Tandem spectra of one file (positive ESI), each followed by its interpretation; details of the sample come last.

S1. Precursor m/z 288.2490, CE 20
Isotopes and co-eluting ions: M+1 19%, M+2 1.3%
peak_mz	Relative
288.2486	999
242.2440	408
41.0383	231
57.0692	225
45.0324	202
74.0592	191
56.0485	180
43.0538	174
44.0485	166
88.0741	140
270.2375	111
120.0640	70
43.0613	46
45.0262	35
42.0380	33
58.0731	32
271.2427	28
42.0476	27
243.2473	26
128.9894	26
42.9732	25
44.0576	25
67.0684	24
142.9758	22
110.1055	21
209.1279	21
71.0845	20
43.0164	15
C16H34NO3+; most likely C16H33NO3 as [M+H]+. No structure assigned. Likely class: Carboxylic acids and derivatives. (p = 0.95). tR 682 s.
Ranked candidates for C16H33NO3 [M+H]+: 2-[dodecyl(2-hydroxyethyl)amino]acetic acid, CCCCCCCCCCCCN(CCO)CC(=O)O 50% | none of these 50%
Peak formulas, by exact mass: m/z 288.2486 C16H34NO3+ (precursor) | m/z 242.2440 C15H32NO+ loss of CH2O2 | m/z 120.0640 C4H10NO3+ loss of C12H24 | m/z 88.0741 C4H10NO+ | m/z 74.0592 C3H8NO+ | m/z 71.0845 C5H11+ | m/z 57.0692 C4H9+ | m/z 56.0485 C3H6N+ | m/z 45.0324 C2H5O+ | m/z 44.0485 C2H6N+ | m/z 43.0538 C3H7+ | m/z 41.0383 C3H5+

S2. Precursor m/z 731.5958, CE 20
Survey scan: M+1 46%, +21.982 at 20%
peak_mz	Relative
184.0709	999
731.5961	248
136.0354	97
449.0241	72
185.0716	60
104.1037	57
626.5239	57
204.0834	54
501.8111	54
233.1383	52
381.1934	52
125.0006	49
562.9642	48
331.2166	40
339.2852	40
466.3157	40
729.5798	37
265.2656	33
Composition C41H84N2O6P+; not identified further. Likely class: Sphingolipids. (p = 1.00). tR 711 s.
Peak formulas, by exact mass: m/z 731.5961 C41H84N2O6P+ (precursor) | m/z 626.5239 C37H73NO4P+ loss of C4H11NO2 | m/z 184.0709 C5H15NO4P+ | m/z 125.0006 C2H6O4P+

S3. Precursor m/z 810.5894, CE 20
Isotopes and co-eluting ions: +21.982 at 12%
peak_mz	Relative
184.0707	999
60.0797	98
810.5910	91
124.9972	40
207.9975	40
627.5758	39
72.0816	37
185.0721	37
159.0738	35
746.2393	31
C46H85NO8P+; most likely C46H84NO8P as [M+H]+. No structure assigned. (p = 1.00). tR 712 s.
Peak formulas, by exact mass: m/z 810.5910 C46H85NO8P+ (precursor) | m/z 207.9975 C5H7NO6P+ | m/z 184.0707 C5H15NO4P+ | m/z 60.0797 C3H10N+

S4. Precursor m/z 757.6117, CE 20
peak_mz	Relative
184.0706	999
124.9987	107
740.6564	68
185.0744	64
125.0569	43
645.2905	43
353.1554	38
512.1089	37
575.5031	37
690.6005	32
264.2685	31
C43H86N2O6P+; most likely C43H85N2O6P as [M+H]+. No structure assigned. Likely class: Sphingolipids. (p = 0.96). tR 713 s.
Peak formulas, by exact mass: m/z 184.0706 C5H15NO4P+

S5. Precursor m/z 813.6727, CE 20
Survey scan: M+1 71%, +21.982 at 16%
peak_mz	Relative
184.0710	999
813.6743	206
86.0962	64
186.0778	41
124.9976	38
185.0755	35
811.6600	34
[M+H]+ of SM 42:2;O2, C47H93N2O6P. (p = 0.96). tR 744 s.
Peak formulas, by exact mass: m/z 813.6743 C47H94N2O6P+ (precursor) | m/z 184.0710 C5H15NO4P+ | m/z 86.0962 C5H12N+

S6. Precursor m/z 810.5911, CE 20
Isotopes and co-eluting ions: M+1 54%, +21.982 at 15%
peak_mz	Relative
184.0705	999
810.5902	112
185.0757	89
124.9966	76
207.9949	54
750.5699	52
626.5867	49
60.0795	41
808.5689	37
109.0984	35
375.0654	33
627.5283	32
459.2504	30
Level 3: PC 38:4 | C46H84NO8P | [M+H]+. tR 751 s.
Peak formulas, by exact mass: m/z 810.5902 C46H85NO8P+ (precursor) | m/z 750.5699 C44H81NO6P+ loss of C2H4O2 | m/z 626.5867 C42H76NO2+ loss of C4H9O6P | m/z 184.0705 C5H15NO4P+ | m/z 60.0795 C3H10N+

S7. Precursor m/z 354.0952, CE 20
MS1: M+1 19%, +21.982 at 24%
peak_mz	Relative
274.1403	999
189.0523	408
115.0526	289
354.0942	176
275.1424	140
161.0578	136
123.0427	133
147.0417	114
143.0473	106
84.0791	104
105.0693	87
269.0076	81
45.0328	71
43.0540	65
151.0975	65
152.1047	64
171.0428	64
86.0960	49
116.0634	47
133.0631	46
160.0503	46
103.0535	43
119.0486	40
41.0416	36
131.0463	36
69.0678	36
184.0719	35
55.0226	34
C16H20NO6S+; most likely C16H19NO6S as [M+H]+. No structure assigned. (p = 0.92). tR 784 s.
Ranked candidates for C16H19NO6S [M+H]+: O=C(C=CC=Cc1ccc(O)c(OS(=O)(=O)O)c1)N1CCCCC1 (in silico) 7% | O=C(C=CC=Cc1ccc(OS(=O)(=O)O)c(O)c1)N1CCCCC1 (in silico) 4% | none of these 89%
Peak formulas, by exact mass: m/z 274.1403 C16H20NO3+ loss of SO3 | m/z 269.0076 C11H9O6S+ loss of C5H11N | m/z 189.0523 C11H9O3+ loss of C5H11NO3S | m/z 171.0428 C11H7O2+ loss of C5H13NO4S | m/z 161.0578 C10H9O2+ loss of C6H11NO4S | m/z 152.1047 C9H14NO+ | m/z 151.0975 C6H15O4+ | m/z 147.0417 C9H7O2+ | m/z 143.0473 C10H7O+ | m/z 133.0631 C9H9O+ | m/z 123.0427 C7H7O2+ | m/z 119.0486 C8H7O+ | m/z 115.0526 C9H7+ | m/z 105.0693 C8H9+ | m/z 103.0535 C8H7+ | m/z 86.0960 C5H12N+ | m/z 84.0791 C5H10N+ | m/z 45.0328 C2H5O+ | m/z 43.0540 C3H7+

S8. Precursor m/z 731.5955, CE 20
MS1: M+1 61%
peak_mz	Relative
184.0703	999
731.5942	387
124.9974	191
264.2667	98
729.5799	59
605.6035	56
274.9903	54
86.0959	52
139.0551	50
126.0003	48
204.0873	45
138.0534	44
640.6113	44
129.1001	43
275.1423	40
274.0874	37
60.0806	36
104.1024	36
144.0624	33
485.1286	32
Composition C41H84N2O6P+; not identified further. (p = 0.96). tR 789 s.
Peak formulas, by exact mass: m/z 731.5942 C41H84N2O6P+ (precursor) | m/z 264.2667 C18H34N+ | m/z 184.0703 C5H15NO4P+ | m/z 139.0551 C11H7+ | m/z 138.0534 C7H8NO2+ | m/z 129.1001 C6H13N2O+ | m/z 86.0959 C5H12N+

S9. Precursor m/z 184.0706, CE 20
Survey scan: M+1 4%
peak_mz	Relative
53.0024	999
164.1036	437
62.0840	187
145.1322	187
Composition C5H15NO4P+; not identified further. May be an in-source fragment. (p = 0.98). tR 792 s.
Peak formulas, by exact mass: m/z 53.0024 C3HO+ loss of C2H14NO3P

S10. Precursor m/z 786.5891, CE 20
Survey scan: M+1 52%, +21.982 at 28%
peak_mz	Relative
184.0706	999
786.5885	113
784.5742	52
Composition C44H85NO8P+; not identified further. Likely class: Glycerophospholipids. (p = 1.00). tR 796 s.
Peak formulas, by exact mass: m/z 786.5885 C44H85NO8P+ (precursor) | m/z 184.0706 C5H15NO4P+

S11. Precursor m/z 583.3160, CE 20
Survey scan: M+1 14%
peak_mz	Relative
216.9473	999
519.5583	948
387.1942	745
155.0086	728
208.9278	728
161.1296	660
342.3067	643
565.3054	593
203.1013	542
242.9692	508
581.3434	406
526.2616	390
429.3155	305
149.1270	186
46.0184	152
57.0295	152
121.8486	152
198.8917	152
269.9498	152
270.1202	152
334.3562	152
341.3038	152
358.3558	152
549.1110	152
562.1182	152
Not annotated. tR 805 s.

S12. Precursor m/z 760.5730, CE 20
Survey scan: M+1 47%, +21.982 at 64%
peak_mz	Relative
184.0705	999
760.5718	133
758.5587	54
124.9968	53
C42H83NO8P+; most likely C42H82NO8P as [M+H]+. No structure assigned. Likely class: Glycerophospholipids. (p = 0.95). tR 806 s.
Peak formulas, by exact mass: m/z 184.0705 C5H15NO4P+

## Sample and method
Organism or sample type: Homo sapiens
Instrument: Bruker TIMS tof MS
Study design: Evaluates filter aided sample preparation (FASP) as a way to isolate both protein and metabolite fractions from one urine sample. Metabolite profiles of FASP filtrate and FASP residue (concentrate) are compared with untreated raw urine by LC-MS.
Extract: untreated raw urine
Material: urine
Sample: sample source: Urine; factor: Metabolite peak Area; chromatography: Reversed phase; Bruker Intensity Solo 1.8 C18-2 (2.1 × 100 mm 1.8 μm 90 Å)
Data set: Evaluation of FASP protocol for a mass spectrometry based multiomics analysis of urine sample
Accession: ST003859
